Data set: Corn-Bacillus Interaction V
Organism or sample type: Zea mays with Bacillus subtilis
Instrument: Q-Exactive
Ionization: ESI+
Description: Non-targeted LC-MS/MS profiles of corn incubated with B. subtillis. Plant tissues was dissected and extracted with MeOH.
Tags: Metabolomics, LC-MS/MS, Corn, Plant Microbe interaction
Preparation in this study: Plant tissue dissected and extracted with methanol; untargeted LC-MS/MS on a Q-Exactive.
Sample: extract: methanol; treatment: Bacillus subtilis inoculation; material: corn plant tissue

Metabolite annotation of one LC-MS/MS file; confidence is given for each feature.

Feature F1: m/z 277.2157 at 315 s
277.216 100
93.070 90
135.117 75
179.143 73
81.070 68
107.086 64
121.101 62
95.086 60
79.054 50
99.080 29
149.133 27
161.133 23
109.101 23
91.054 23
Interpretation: Composition C18H29O2+; not identified further.
Peaks: 79.054 C6H7+; 81.070 C6H9+; 91.054 C7H7+; 93.070 C7H9+; 95.086 C7H11+; 99.080 C6H11O+; 107.086 C8H11+; 109.101 C8H13+; 121.101 C9H13+; 135.117 C10H15+; 149.133 C11H17+; 161.133 C12H17+; 179.143 C12H19O+; 277.216 precursor

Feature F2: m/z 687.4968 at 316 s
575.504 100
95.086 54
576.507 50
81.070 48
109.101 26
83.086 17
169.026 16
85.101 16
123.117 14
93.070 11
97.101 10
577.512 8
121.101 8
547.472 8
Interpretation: Likely formula C38H71O8P ([M+H]+, ion C38H72O8P+). Class: Glycerophospholipids.
Ranked candidates for C38H71O8P [M+H]+: CCCCCC=CCC=CCCCCCCCC(=O)OC(COC(=O)CCCCCCCCCCCCCCC)COP(=O)(O)OC 30%; CCCCCC=CCC=CCCCCCCCC(=O)OCC(COP(=O)(O)OC)OC(=O)CCCCCCCCCCCCCCC (in silico) 5%; something else 65%
Peaks: 81.070 C6H9+; 83.086 C6H11+; 85.101 C6H13+; 93.070 C7H9+; 95.086 C7H11+; 97.101 C7H13+; 109.101 C8H13+; 121.101 C9H13+; 123.117 C9H15+; 169.026 C4H10O5P+; 547.472 C35H63O4+; 575.504 C37H67O4+

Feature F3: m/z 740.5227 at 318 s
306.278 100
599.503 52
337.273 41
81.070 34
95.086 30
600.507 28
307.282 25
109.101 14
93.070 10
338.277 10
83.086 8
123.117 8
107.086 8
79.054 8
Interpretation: Lipid: PE 36:4 (C41H74NO8P, [M+H]+).
Peaks: 79.054 C6H7+; 81.070 C6H9+; 83.086 C6H11+; 93.070 C7H9+; 95.086 C7H11+; 107.086 C8H11+; 109.101 C8H13+; 123.117 C9H15+; 306.278 C20H36NO+; 337.273 C21H37O3+; 599.503 C39H67O4+

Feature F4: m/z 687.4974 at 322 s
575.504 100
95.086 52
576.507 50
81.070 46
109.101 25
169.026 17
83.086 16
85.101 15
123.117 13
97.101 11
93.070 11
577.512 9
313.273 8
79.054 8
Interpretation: Likely formula C38H71O8P ([M+H]+, ion C38H72O8P+).
Ranked candidates for C38H71O8P [M+H]+: CCCCCC=CCC=CCCCCCCCC(=O)OC(COC(=O)CCCCCCCCCCCCCCC)COP(=O)(O)OC 30%; CCCCCC=CCC=CCCCCCCCC(=O)OCC(COP(=O)(O)OC)OC(=O)CCCCCCCCCCCCCCC (in silico) 5%; something else 65%
Peaks: 79.054 C6H7+; 81.070 C6H9+; 83.086 C6H11+; 85.101 C6H13+; 93.070 C7H9+; 95.086 C7H11+; 97.101 C7H13+; 109.101 C8H13+; 123.117 C9H15+; 169.026 C4H10O5P+; 313.273 C19H37O3+; 575.504 C37H67O4+

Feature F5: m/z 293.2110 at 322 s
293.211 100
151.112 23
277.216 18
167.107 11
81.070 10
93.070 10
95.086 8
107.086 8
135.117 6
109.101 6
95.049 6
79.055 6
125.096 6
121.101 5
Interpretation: Composition C18H29O3+; not identified further. Class: Fatty Acyls.
Peaks: 79.055 C6H7+; 81.070 C6H9+; 93.070 C7H9+; 95.049 C6H7O+; 95.086 C7H11+; 107.086 C8H11+; 109.101 C8H13+; 121.101 C9H13+; 125.096 C8H13O+; 135.117 C10H15+; 151.112 C10H15O+; 167.107 C10H15O2+; 293.211 precursor

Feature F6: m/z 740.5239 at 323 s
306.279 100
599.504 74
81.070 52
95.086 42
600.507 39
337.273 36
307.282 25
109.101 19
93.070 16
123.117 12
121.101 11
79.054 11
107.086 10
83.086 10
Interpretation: Fragments are those of a phosphatidylethanolamine. Mass fits PE 36:4, C41H74NO8P, as [M+H]+. Only the total of carbons and double bonds is known.
Peaks: 79.054 C6H7+; 81.070 C6H9+; 83.086 C6H11+; 93.070 C7H9+; 95.086 C7H11+; 107.086 C8H11+; 109.101 C8H13+; 121.101 C9H13+; 123.117 C9H15+; 306.279 C20H36NO+; 337.273 C21H37O3+; 599.504 C39H67O4+

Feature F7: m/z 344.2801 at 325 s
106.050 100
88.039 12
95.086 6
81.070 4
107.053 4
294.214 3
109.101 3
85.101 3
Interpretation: Ser-C16:0, C19H37NO4, [M+H]+, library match (level 2). SMILES C(CCCC)CCCCCCCCCCC(=O)NC(CO)C(=O)O Chain, branch and double-bond positions are not determined.
Peaks: 81.070 C6H9+; 85.101 C6H13+; 88.039 C3H6NO2+; 95.086 C7H11+; 106.050 C3H8NO3+; 109.101 C8H13+

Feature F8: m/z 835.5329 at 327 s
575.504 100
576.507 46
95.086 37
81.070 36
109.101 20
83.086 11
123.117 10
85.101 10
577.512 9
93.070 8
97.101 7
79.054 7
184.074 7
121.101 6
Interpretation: Likely formula C43H79O13P ([M+H]+, ion C43H80O13P+).
Peaks: 79.054 C6H7+; 81.070 C6H9+; 83.086 C6H11+; 85.101 C6H13+; 93.070 C7H9+; 95.086 C7H11+; 97.101 C7H13+; 109.101 C8H13+; 121.101 C9H13+; 123.117 C9H15+; 575.504 C37H67O4+

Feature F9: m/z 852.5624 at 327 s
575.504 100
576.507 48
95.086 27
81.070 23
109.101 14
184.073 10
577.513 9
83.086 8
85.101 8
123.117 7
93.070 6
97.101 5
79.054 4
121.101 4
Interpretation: Fragments are those of a phosphatidylinositol. Mass fits PI 34:2, C43H79O13P, as [M+NH4]+.
Peaks: 79.054 C6H7+; 81.070 C6H9+; 83.086 C6H11+; 85.101 C6H13+; 93.070 C7H9+; 95.086 C7H11+; 97.101 C7H13+; 109.101 C8H13+; 121.101 C9H13+; 123.117 C9H15+; 575.504 C37H67O4+

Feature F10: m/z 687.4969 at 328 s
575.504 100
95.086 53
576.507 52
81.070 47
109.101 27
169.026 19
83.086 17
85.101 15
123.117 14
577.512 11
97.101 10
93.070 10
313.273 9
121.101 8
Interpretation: Likely formula C38H71O8P ([M+H]+, ion C38H72O8P+).
Ranked candidates for C38H71O8P [M+H]+: CCCCCC=CCC=CCCCCCCCC(=O)OC(COC(=O)CCCCCCCCCCCCCCC)COP(=O)(O)OC 30%; CCCCCC=CCC=CCCCCCCCC(=O)OCC(COP(=O)(O)OC)OC(=O)CCCCCCCCCCCCCCC (in silico) 5%; something else 65%
Peaks: 81.070 C6H9+; 83.086 C6H11+; 85.101 C6H13+; 93.070 C7H9+; 95.086 C7H11+; 97.101 C7H13+; 109.101 C8H13+; 121.101 C9H13+; 123.117 C9H15+; 169.026 C4H10O5P+; 313.273 C19H37O3+; 575.504 C37H67O4+

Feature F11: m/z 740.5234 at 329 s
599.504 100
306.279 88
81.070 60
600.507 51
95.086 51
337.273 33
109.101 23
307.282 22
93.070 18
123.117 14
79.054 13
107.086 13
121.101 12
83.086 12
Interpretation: PE 36:4, C41H74NO8P, [M+H]+; phosphatidylethanolamine by its class-specific fragments.
Peaks: 79.054 C6H7+; 81.070 C6H9+; 83.086 C6H11+; 93.070 C7H9+; 95.086 C7H11+; 107.086 C8H11+; 109.101 C8H13+; 121.101 C9H13+; 123.117 C9H15+; 306.279 C20H36NO+; 337.273 C21H37O3+; 599.504 C39H67O4+

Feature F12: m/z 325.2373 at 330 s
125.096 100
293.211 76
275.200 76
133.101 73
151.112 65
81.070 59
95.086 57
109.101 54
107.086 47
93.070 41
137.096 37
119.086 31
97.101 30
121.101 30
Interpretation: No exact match. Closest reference: FA 18:2;O3 ([M+H-H2O]+ 311.2217), shifted by +14.0157 (+CH2). Ion formula C19H33O4+. The formula is firmer than the structure.
Peaks: 81.070 C6H9+; 93.070 C7H9+; 95.086 C7H11+; 97.101 C7H13+; 107.086 C8H11+; 109.101 C8H13+; 119.086 C9H11+; 121.101 C9H13+; 125.096 C8H13O+; 133.101 C10H13+; 137.096 C9H13O+; 151.112 C10H15O+; 275.200 C18H27O2+; 293.211 C18H29O3+

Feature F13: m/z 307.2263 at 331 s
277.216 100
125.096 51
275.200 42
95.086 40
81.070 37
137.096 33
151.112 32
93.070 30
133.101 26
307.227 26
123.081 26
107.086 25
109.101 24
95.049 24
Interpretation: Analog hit: FA 18:3;O2 | [M+H-H2O]+ | delta +14.0157 | +CH2. Ion formula C19H31O3+. The link is tentative.
Peaks: 81.070 C6H9+; 93.070 C7H9+; 95.049 C6H7O+; 95.086 C7H11+; 107.086 C8H11+; 109.101 C8H13+; 123.081 C8H11O+; 125.096 C8H13O+; 133.101 C10H13+; 137.096 C9H13O+; 151.112 C10H15O+; 275.200 C18H27O2+; 307.227 precursor

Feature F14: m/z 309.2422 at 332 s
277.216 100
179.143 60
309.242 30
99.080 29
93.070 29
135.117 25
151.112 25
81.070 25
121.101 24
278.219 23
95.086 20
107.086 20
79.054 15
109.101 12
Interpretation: Composition C19H33O3+; not identified further. Class: Fatty Acyls.
Peaks: 79.054 C6H7+; 81.070 C6H9+; 93.070 C7H9+; 95.086 C7H11+; 99.080 C6H11O+; 107.086 C8H11+; 109.101 C8H13+; 121.101 C9H13+; 135.117 C10H15+; 151.112 C10H15O+; 179.143 C12H19O+; 277.216 C18H29O2+; 309.242 precursor

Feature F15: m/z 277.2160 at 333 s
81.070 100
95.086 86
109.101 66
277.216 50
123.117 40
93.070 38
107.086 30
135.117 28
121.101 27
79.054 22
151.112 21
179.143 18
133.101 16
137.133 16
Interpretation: Composition C18H29O2+; not identified further.
Peaks: 79.054 C6H7+; 81.070 C6H9+; 93.070 C7H9+; 95.086 C7H11+; 107.086 C8H11+; 109.101 C8H13+; 121.101 C9H13+; 123.117 C9H15+; 133.101 C10H13+; 135.117 C10H15+; 137.133 C10H17+; 151.112 C10H15O+; 179.143 C12H19O+; 277.216 precursor

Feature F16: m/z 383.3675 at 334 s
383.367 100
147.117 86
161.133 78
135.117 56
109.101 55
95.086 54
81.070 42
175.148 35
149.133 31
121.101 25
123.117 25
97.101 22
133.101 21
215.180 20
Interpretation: Composition C28H47+; not identified further.
Ranked candidates: Campesterol, CC(C)C(C)CCC(C)C1CCC2C3CC=C4CC(O)CCC4(C)C3CCC12C as [M+H-H2O]+ 26%; 6alpha-hydroxycampestanol, CC(C)C(C)CCC(C)C1CCC2C3CC(O)C4CC(O)CCC4(C)C3CCC12C as [M+H-2H2O]+ 4%; something else 70%
Peaks: 81.070 C6H9+; 95.086 C7H11+; 97.101 C7H13+; 109.101 C8H13+; 121.101 C9H13+; 123.117 C9H15+; 133.101 C10H13+; 135.117 C10H15+; 147.117 C11H15+; 149.133 C11H17+; 161.133 C12H17+; 175.148 C13H19+; 215.180 C16H23+; 383.367 precursor

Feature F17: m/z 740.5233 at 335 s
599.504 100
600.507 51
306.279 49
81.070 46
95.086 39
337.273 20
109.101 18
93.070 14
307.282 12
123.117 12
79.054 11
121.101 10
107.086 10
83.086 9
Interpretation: Lipid: PE 36:4 (C41H74NO8P, [M+H]+).
Peaks: 79.054 C6H7+; 81.070 C6H9+; 83.086 C6H11+; 93.070 C7H9+; 95.086 C7H11+; 107.086 C8H11+; 109.101 C8H13+; 121.101 C9H13+; 123.117 C9H15+; 306.279 C20H36NO+; 337.273 C21H37O3+; 599.504 C39H67O4+

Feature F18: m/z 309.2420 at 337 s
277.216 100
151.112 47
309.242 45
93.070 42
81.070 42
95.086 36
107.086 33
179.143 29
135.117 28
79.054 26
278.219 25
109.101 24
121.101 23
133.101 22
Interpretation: Composition C19H33O3+; not identified further.
Peaks: 79.054 C6H7+; 81.070 C6H9+; 93.070 C7H9+; 95.086 C7H11+; 107.086 C8H11+; 109.101 C8H13+; 121.101 C9H13+; 133.101 C10H13+; 135.117 C10H15+; 151.112 C10H15O+; 179.143 C12H19O+; 277.216 C18H29O2+; 309.242 precursor

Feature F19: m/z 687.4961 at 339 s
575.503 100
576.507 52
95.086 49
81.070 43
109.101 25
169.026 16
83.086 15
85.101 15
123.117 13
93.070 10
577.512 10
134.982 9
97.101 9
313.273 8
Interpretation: Likely formula C38H71O8P ([M+H]+, ion C38H72O8P+). Class: Glycerophospholipids.
Ranked candidates for C38H71O8P [M+H]+: CCCCCC=CCC=CCCCCCCCC(=O)OC(COC(=O)CCCCCCCCCCCCCCC)COP(=O)(O)OC 30%; CCCCCC=CCC=CCCCCCCCC(=O)OCC(COP(=O)(O)OC)OC(=O)CCCCCCCCCCCCCCC (in silico) 5%; something else 65%
Peaks: 81.070 C6H9+; 83.086 C6H11+; 85.101 C6H13+; 93.070 C7H9+; 95.086 C7H11+; 97.101 C7H13+; 109.101 C8H13+; 123.117 C9H15+; 169.026 C4H10O5P+; 313.273 C19H37O3+; 575.503 C37H67O4+

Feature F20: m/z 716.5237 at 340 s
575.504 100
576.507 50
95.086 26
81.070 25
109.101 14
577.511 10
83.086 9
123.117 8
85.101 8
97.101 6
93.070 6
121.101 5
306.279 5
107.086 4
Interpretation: Fragments are those of a phosphatidylethanolamine. Mass fits PE 34:2, C39H74NO8P, as [M+H]+. Only the total of carbons and double bonds is known.
Peaks: 81.070 C6H9+; 83.086 C6H11+; 85.101 C6H13+; 93.070 C7H9+; 95.086 C7H11+; 97.101 C7H13+; 107.086 C8H11+; 109.101 C8H13+; 121.101 C9H13+; 123.117 C9H15+; 306.279 C20H36NO+; 575.504 C37H67O4+

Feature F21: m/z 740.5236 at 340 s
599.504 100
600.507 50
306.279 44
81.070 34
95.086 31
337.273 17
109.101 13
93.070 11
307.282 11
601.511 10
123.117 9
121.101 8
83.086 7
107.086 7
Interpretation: Composition C41H75NO8P+; not identified further.
Peaks: 81.070 C6H9+; 83.086 C6H11+; 93.070 C7H9+; 95.086 C7H11+; 107.086 C8H11+; 109.101 C8H13+; 121.101 C9H13+; 123.117 C9H15+; 306.279 C20H36NO+; 337.273 C21H37O3+; 599.504 C39H67O4+

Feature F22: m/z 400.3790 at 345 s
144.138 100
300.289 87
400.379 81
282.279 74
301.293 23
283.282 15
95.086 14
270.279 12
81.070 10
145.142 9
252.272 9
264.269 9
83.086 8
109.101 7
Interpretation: Likely formula C24H49NO3 ([M+H]+, ion C24H50NO3+).
Peaks: 81.070 C6H9+; 83.086 C6H11+; 95.086 C7H11+; 109.101 C8H13+; 144.138 C8H18NO+; 270.279 C17H36NO+; 282.279 C18H36NO+; 300.289 C18H38NO2+; 400.379 precursor

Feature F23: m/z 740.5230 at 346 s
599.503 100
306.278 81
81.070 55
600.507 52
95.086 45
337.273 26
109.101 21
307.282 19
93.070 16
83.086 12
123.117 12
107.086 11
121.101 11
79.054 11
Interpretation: Composition C41H75NO8P+; not identified further.
Peaks: 79.054 C6H7+; 81.070 C6H9+; 83.086 C6H11+; 93.070 C7H9+; 95.086 C7H11+; 107.086 C8H11+; 109.101 C8H13+; 121.101 C9H13+; 123.117 C9H15+; 306.278 C20H36NO+; 337.273 C21H37O3+; 599.503 C39H67O4+

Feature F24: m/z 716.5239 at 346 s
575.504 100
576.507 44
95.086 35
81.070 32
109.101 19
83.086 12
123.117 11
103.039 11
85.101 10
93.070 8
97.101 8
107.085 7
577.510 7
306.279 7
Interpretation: phosphatidylethanolamine; PE 34:2; C39H74NO8P; [M+H]+.
Peaks: 81.070 C6H9+; 83.086 C6H11+; 85.101 C6H13+; 93.070 C7H9+; 95.086 C7H11+; 97.101 C7H13+; 103.039 C4H7O3+; 107.085 C8H11+; 109.101 C8H13+; 123.117 C9H15+; 306.279 C20H36NO+; 575.504 C37H67O4+

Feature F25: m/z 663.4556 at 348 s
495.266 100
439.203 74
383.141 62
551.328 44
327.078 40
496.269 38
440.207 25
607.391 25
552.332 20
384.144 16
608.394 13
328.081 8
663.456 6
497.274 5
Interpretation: [M+H]+ of Tris(2,4-di-tert-butylphenyl)phosphate (C42H63O4P); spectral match. CC(C)(C)c1ccc(OP(=O)(Oc2ccc(C(C)(C)C)cc2C(C)(C)C)Oc2ccc(C(C)(C)C)cc2C(C)(C)C)c(C(C)(C)C)c1 Stereochemistry is not determined.
Peaks: 327.078 C18H16O4P+; 383.141 C22H24O4P+; 439.203 C26H32O4P+; 495.266 C30H40O4P+; 551.328 C34H48O4P+; 607.391 C38H56O4P+; 663.456 precursor

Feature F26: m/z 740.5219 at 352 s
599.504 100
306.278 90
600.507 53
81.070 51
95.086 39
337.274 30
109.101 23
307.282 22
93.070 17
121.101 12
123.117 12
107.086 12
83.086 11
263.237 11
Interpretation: PE 36:4, C41H74NO8P, [M+H]+; phosphatidylethanolamine by its class-specific fragments.
Peaks: 81.070 C6H9+; 83.086 C6H11+; 93.070 C7H9+; 95.086 C7H11+; 107.086 C8H11+; 109.101 C8H13+; 121.101 C9H13+; 123.117 C9H15+; 263.237 C18H31O+; 306.278 C20H36NO+; 337.274 C21H37O3+; 599.504 C39H67O4+

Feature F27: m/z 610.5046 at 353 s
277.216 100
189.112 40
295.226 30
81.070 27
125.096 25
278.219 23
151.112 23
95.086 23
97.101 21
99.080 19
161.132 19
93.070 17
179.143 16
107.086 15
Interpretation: Likely formula C36H64O6 ([M+NH4]+, ion C36H68NO6+).
Peaks: 81.070 C6H9+; 93.070 C7H9+; 95.086 C7H11+; 97.101 C7H13+; 99.080 C6H11O+; 107.086 C8H11+; 125.096 C8H13O+; 151.112 C10H15O+; 161.132 C12H17+; 179.143 C12H19O+; 189.112 C9H17O4+; 277.216 C18H29O2+; 295.226 C18H31O3+

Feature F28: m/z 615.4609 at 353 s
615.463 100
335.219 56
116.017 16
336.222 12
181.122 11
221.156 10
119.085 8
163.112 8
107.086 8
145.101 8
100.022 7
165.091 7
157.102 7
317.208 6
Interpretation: Likely formula C36H64O6 ([M+Na]+, ion C36H64NaO6+). Another ion of the same compound would help confirm this.
Peaks: 107.086 C8H11+; 119.085 C9H11+; 145.101 C11H13+; 157.102 C12H13+; 163.112 C11H15O+; 165.091 C10H13O2+; 181.122 C11H17O2+; 317.208 C18H30NaO3+; 335.219 C18H32NaO4+; 615.463 precursor

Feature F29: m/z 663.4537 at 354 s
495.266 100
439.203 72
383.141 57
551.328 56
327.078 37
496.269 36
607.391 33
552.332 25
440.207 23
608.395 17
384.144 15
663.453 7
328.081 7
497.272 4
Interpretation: Level 2: Tris(2,4-di-tert-butylphenyl)phosphate | C42H63O4P | [M+H]+ | CC(C)(C)c1ccc(OP(=O)(Oc2ccc(C(C)(C)C)cc2C(C)(C)C)Oc2ccc(C(C)(C)C)cc2C(C)(C)C)c(C(C)(C)C)c1.
Peaks: 327.078 C18H16O4P+; 383.141 C22H24O4P+; 439.203 C26H32O4P+; 495.266 C30H40O4P+; 551.328 C34H48O4P+; 607.391 C38H56O4P+; 663.453 precursor

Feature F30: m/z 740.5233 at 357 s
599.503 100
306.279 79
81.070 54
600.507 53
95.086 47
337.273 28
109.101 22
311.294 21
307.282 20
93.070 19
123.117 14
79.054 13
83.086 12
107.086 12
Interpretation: phosphatidylethanolamine; PE 36:4; C41H74NO8P; [M+H]+.
Peaks: 79.054 C6H7+; 81.070 C6H9+; 83.086 C6H11+; 93.070 C7H9+; 95.086 C7H11+; 107.086 C8H11+; 109.101 C8H13+; 123.117 C9H15+; 306.279 C20H36NO+; 311.294 C20H39O2+; 337.273 C21H37O3+; 599.503 C39H67O4+

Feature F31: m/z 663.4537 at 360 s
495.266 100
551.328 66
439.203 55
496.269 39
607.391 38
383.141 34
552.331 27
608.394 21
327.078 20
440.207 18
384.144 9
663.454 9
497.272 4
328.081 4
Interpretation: C42H63O4P, seen as [M+H]+. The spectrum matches Tris(2,4-di-tert-butylphenyl)phosphate, CC(C)(C)c1ccc(OP(=O)(Oc2ccc(C(C)(C)C)cc2C(C)(C)C)Oc2ccc(C(C)(C)C)cc2C(C)(C)C)c(C(C)(C)C)c1 (MSI level 2). Regioisomers cannot be ruled out by MS2.
Peaks: 327.078 C18H16O4P+; 383.141 C22H24O4P+; 439.203 C26H32O4P+; 495.266 C30H40O4P+; 551.328 C34H48O4P+; 607.391 C38H56O4P+; 663.454 precursor

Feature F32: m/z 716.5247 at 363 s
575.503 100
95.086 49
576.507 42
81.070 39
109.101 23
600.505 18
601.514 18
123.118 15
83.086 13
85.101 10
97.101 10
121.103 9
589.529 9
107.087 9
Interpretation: PE 34:2, C39H74NO8P, [M+H]+; phosphatidylethanolamine by its class-specific fragments. Only the total of carbons and double bonds is known.
Peaks: 81.070 C6H9+; 83.086 C6H11+; 85.101 C6H13+; 95.086 C7H11+; 97.101 C7H13+; 109.101 C8H13+; 575.503 C37H67O4+

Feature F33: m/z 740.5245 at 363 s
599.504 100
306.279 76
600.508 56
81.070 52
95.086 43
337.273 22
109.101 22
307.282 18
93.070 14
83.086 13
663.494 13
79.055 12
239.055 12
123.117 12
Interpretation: Fragments are those of a phosphatidylethanolamine. Mass fits PE 36:4, C41H74NO8P, as [M+H]+. Sum composition; the individual chains are not resolved.
Peaks: 79.055 C6H7+; 81.070 C6H9+; 83.086 C6H11+; 93.070 C7H9+; 95.086 C7H11+; 109.101 C8H13+; 123.117 C9H15+; 306.279 C20H36NO+; 337.273 C21H37O3+; 599.504 C39H67O4+; 663.494 C36H72O8P+
